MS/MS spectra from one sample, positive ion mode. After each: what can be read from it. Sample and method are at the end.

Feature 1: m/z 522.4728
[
55.055 (6) "C4H7+"
57.070 (100) "C4H9+"
59.049 (72) "C3H7O+"
69.070 (9) "C5H9+"
71.086 (99) "C5H11+"
81.070 (6) "C6H9+"
83.086 (6) "C6H11+"
85.101 (77) "C6H13+"
87.044 (20) "C4H7O2+"
95.085 (8) "C7H11+"
97.101 (11) "C7H13+"
109.101 (8) "C8H13+"
117.091 (31) "C6H13O2+"
123.117 (7) "C9H15+"
167.048 (5)
178.056 (6)
261.072 (8)
270.271 (7)
293.955 (5)
354.220 (6)
409.328 (6)
450.940 (7)
]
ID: Ion C29H64NO6+, likely [M+NH4]+ of C29H60O6; structure open. Likely class: Organooxygen compounds. Retention time: 9.4 min.
Structure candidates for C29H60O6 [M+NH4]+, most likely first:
CCCCCCCCCCCCCCOCC(C)OCC(C)OCC(C)OCC(C)OCC(C)O (in silico), p=0.15
not listed, p=0.85

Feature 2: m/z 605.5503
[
55.055 (37) "C4H7+"
57.070 (80) "C4H9+"
67.055 (57) "C5H7+"
69.070 (60) "C5H9+"
71.086 (54) "C5H11+"
79.055 (6) "C6H7+"
81.070 (75) "C6H9+"
83.086 (64) "C6H11+"
85.101 (31) "C6H13+"
87.044 (8) "C4H7O2+"
93.070 (17) "C7H9+"
95.085 (100) "C7H11+"
97.101 (56) "C7H13+"
109.101 (55) "C8H13+"
111.117 (22) "C8H15+"
121.101 (18) "C9H13+"
123.116 (23) "C9H15+"
135.117 (10) "C10H15+"
177.127 (10) "C12H17O+"
265.252 (10) "C18H33O+"
486.751 (6)
605.549 (73) "C39H73O4+ (precursor)"
]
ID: Ion C39H73O4+, likely [M+H-H2O]+ of C39H74O5; structure open. Retention time: 10.7 min.

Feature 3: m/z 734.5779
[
57.034 (9) "C3H5O+"
59.050 (100) "C3H7O+"
60.045 (73) "C2H6NO+"
87.044 (7) "C4H7O2+"
89.060 (18)
97.065 (5) "C6H9O+"
117.091 (26) "C6H13O2+"
133.086 (5)
184.074 (7)
252.269 (10) "C17H34N+"
264.269 (38) "C18H34N+"
265.251 (7)
270.277 (6)
272.257 (5) "C16H34NO2+"
282.279 (83) "C18H36NO+"
300.289 (26) "C18H38NO2+"
516.669 (5)
536.502 (10) "C34H66NO3+"
554.514 (76) "C34H68NO4+"
555.519 (17)
572.527 (15) "C34H70NO5+"
706.145 (5)
]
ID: Ion C40H80NO10+, likely [M+H]+ of C40H79NO10; structure open. Retention time: 9.2 min.

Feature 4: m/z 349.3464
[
55.055 (19) "C4H7+"
57.070 (25) "C4H9+"
67.055 (16) "C5H7+"
69.070 (56) "C5H9+"
71.086 (22) "C5H11+"
81.070 (50) "C6H9+"
83.086 (49) "C6H11+"
85.101 (7) "C6H13+"
93.070 (16) "C7H9+"
95.086 (50) "C7H11+"
97.101 (55) "C7H13+"
107.086 (6) "C8H11+"
109.101 (40) "C8H13+"
111.117 (27) "C8H15+"
121.101 (14) "C9H13+"
123.117 (16) "C9H15+"
125.133 (5) "C9H17+"
135.117 (14) "C10H15+"
149.133 (6) "C11H17+"
331.335 (25) "C24H43+ (H2O lost)"
332.338 (5)
349.346 (100) "C24H45O+ (precursor)"
]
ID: Ion formula C24H45O+; adduct and structure open. Retention time: 9.5 min.

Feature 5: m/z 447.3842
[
57.070 (9) "C4H9+"
58.058 (4)
71.086 (6) "C5H11+"
85.101 (6) "C6H13+"
93.089 (4)
97.100 (5) "C7H13+"
135.081 (25) "C9H11O+"
163.076 (19) "C10H11O2+"
165.091 (100) "C10H13O2+"
254.818 (5)
294.207 (6)
393.805 (4)
415.650 (5)
429.372 (10) "C29H49O2+ (H2O lost)"
440.163 (5)
]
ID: Ion formula C29H51O3+; adduct and structure open. Likely class: Prenol lipids. Retention time: 10.0 min.

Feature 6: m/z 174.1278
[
59.050 (2)
88.022 (3)
92.900 (1)
93.044 (1)
106.065 (1)
115.075 (1)
117.057 (1)
118.066 (6) "C8H8N+ (C4H8 lost)"
130.032 (3)
132.081 (26) "C9H10N+ (C3H6 lost)"
133.076 (4)
133.928 (4)
134.071 (4)
144.081 (1) "C10H10N+ (C2H6 lost)"
145.088 (4) "C10H11N+•"
146.096 (1)
147.092 (1)
151.940 (6)
158.071 (1)
158.097 (1)
159.104 (5) "C11H13N+•"
174.128 (100) "C12H16N+ (precursor)"
]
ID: Ion C12H16N+, likely [M+H]+ of C12H15N; structure open. Retention time: 9.4 min.
Structure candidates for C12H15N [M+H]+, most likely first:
2,2,4-Trimethyl-1,2-dihydroquinoline, CC1=CC(C)(C)Nc2ccccc21, p=0.28
not listed, p=0.72

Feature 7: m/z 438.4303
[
69.070 (2)
95.085 (3)
117.959 (3)
128.143 (100) "C8H18N+"
129.147 (3)
154.159 (7) "C10H20N+"
172.169 (12) "C10H22NO+"
284.294 (38) "C18H38NO+"
285.298 (2)
438.432 (8) "C28H56NO2+ (precursor)"
]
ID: Ion formula probably C28H56NO2+. Retention time: 9.7 min.

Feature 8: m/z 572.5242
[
59.050 (14) "C3H7O+"
60.045 (100) "C2H6NO+"
67.055 (5) "C5H7+"
69.070 (14) "C5H9+"
71.086 (6) "C5H11+"
81.070 (14) "C6H9+"
83.086 (11) "C6H11+"
86.060 (16) "C4H8NO+"
95.085 (10) "C7H11+"
97.101 (7) "C7H13+"
121.101 (5) "C9H13+"
234.204 (4)
252.269 (7) "C17H34N+"
264.268 (48) "C18H34N+"
265.254 (13)
272.257 (5) "C16H34NO2+"
282.278 (87) "C18H36NO+"
283.282 (6)
300.288 (30)
536.503 (15) "C34H66NO3+ (2 H2O lost)"
554.518 (45)
555.520 (5)
]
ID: Ion C34H70NO5+, likely [M+H]+ of C34H69NO5; structure open. Retention time: 9.2 min.

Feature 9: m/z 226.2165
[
57.070 (29) "C4H9+"
69.070 (79) "C5H9+"
71.086 (20) "C5H11+"
81.070 (27) "C6H9+"
83.086 (52) "C6H11+"
90.977 (23)
95.086 (34) "C7H11+"
97.065 (21) "C6H9O+"
97.101 (46) "C7H13+"
100.076 (27) "C5H10NO+"
109.101 (28) "C8H13+"
111.117 (32) "C8H15+"
114.956 (58)
115.964 (29)
116.972 (28)
121.101 (27) "C9H13+"
135.117 (40)
161.970 (54)
184.985 (24)
191.179 (67) "C14H23+ (H2O + NH3 lost)"
209.190 (34) "C14H25O+ (NH3 lost)"
226.217 (100) "C14H28NO+ (precursor)"
]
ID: Ion formula C14H28NO+; adduct and structure open. Retention time: 9.1 min.

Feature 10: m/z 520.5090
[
57.070 (14) "C4H9+"
69.070 (4)
71.086 (4)
82.065 (5) "C5H8N+"
95.086 (4)
104.966 (3)
109.101 (5) "C8H13+"
177.055 (31)
214.068 (4)
252.269 (6) "C17H34N+"
253.991 (4)
264.268 (100) "C18H34N+"
265.272 (6)
282.280 (7) "C18H36NO+"
]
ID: Head-group and chain ions give ceramide: Cer 18:1;O2/16:0, C34H67NO3, [M+H-H2O]+. Retention time: 9.6 min.

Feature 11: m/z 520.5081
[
57.070 (4) "C4H9+"
82.065 (4) "C5H8N+"
177.054 (10)
252.268 (10) "C17H34N+"
264.268 (100) "C18H34N+"
265.272 (7)
282.278 (9) "C18H36NO+"
]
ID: Head-group and chain ions give ceramide: Cer 18:1;O2/16:0, C34H67NO3, [M+H-H2O]+. Retention time: 10.4 min.

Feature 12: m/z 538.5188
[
58.910 (3)
117.960 (17)
139.946 (4)
252.268 (4) "C17H34N+"
264.268 (100) "C18H34N+"
265.271 (7)
282.279 (19) "C18H36NO+"
]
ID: [M+H]+ of Cer 18:1;O2/16:0, C34H67NO3 (rule-based lipid annotation). Retention time: 10.4 min.

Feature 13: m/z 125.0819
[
83.060 (7) "C4H7N2+ (CH2N2 lost)"
84.045 (3)
84.056 (10) "C3H6N3+ (C2H3N lost)"
85.076 (1) "C4H9N2+ (CN2 lost)"
97.076 (1)
107.060 (4)
125.082 (100) "C5H9N4+ (precursor)"
]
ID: Ion formula C5H9N4+; adduct and structure open. Retention time: 11.8 min.

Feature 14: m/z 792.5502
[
57.070 (33) "C4H9+"
59.050 (100) "C3H7O+"
67.055 (12) "C5H7+"
71.086 (29) "C5H11+"
79.055 (12) "C6H7+"
81.070 (16) "C6H9+"
87.044 (9) "C4H7O2+"
89.060 (12)
91.054 (25) "C7H7+"
93.070 (32) "C7H9+"
95.085 (34) "C7H11+"
97.101 (8) "C7H13+"
105.069 (13) "C8H9+"
117.070 (11) "C9H9+"
117.091 (15) "C6H13O2+"
119.086 (9) "C9H11+"
131.086 (10) "C10H11+"
175.134 (10) "C9H19O3+"
241.052 (8)
651.533 (44)
686.619 (10)
695.216 (8)
]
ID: PE 40:6, C45H78NO8P, [M+H]+; phosphatidylethanolamine by its class-specific fragments. Sum composition; the individual chains are not resolved. Retention time: 9.1 min.

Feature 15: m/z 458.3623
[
57.070 (5) "C4H9+"
69.070 (4) "C5H9+"
71.086 (5) "C5H11+"
81.070 (6) "C6H9+"
83.086 (5) "C6H11+"
91.054 (4) "C7H7+"
95.085 (18) "C7H11+"
109.101 (7) "C8H13+"
121.101 (7) "C9H13+"
131.086 (6) "C10H11+"
133.101 (5) "C10H13+"
135.116 (6) "C10H15+"
145.101 (6) "C11H13+"
147.117 (5) "C11H15+"
159.117 (4) "C12H15+"
185.133 (6) "C14H17+"
227.179 (4) "C17H23+"
235.051 (4)
347.177 (7)
412.358 (5) "C28H46NO+ (CH2O2 lost)"
440.351 (4) "C29H46NO2+ (H2O lost)"
458.362 (100) "C29H48NO3+ (precursor)"
]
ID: Ion formula C29H48NO3+; adduct and structure open. Retention time: 10.1 min.

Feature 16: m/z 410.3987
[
57.070 (2)
69.070 (5) "C5H9+"
81.070 (2)
95.086 (5) "C7H11+"
100.112 (6) "C6H14N+"
128.143 (100) "C8H18N+"
129.147 (4)
154.159 (8) "C10H20N+"
172.169 (12) "C10H22NO+"
256.264 (36) "C16H34NO+"
410.399 (8) "C26H52NO2+ (precursor)"
]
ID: Ion formula C26H52NO2+; adduct and structure open. Retention time: 9.3 min.

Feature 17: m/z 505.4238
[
57.070 (7) "C4H9+"
67.055 (27) "C5H7+"
69.070 (17) "C5H9+"
71.086 (6)
81.070 (33) "C6H9+"
83.085 (17) "C6H11+"
93.070 (15) "C7H9+"
95.086 (33) "C7H11+"
97.101 (7) "C7H13+"
107.086 (14) "C8H11+"
109.101 (21) "C8H13+"
119.085 (8) "C9H11+"
121.101 (16) "C9H13+"
123.117 (9) "C9H15+"
131.085 (6) "C10H11+"
133.101 (7) "C10H13+"
135.117 (16) "C10H15+"
145.101 (7) "C11H13+"
149.097 (7) "C10H13O+"
469.403 (16) "C32H53O2+ (2 H2O lost)"
487.413 (8) "C32H55O3+ (H2O lost)"
505.427 (100) "C32H57O4+ (precursor)"
]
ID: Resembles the [M+H]+ spectrum of Panaxadiol (CC1(C)CCCC(C)(C2CCC3(C)C2C(O)CC2C4(C)CCC(O)C(C)(C)C4CCC23C)O1, m/z 461.3989); the precursor differs by +C2H4O. That gives C32H56O4 ([M+H]+). The link is tentative. Retention time: 8.8 min.

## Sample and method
Organism: Mus musculus
MS platform: Q Exactive
Extract: methanol-water (4:1)
Method: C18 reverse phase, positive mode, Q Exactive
Material: serum
Strain: C57BL/6N
Treatment: sleep deprivation
Dataset: ONR Primary - plasma
